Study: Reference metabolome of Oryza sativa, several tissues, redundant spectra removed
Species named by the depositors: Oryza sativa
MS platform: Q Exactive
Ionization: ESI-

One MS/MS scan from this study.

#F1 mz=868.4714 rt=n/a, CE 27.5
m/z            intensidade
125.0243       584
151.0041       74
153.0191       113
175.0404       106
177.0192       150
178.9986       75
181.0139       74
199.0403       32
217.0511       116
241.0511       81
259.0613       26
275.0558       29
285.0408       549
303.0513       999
Unknown.
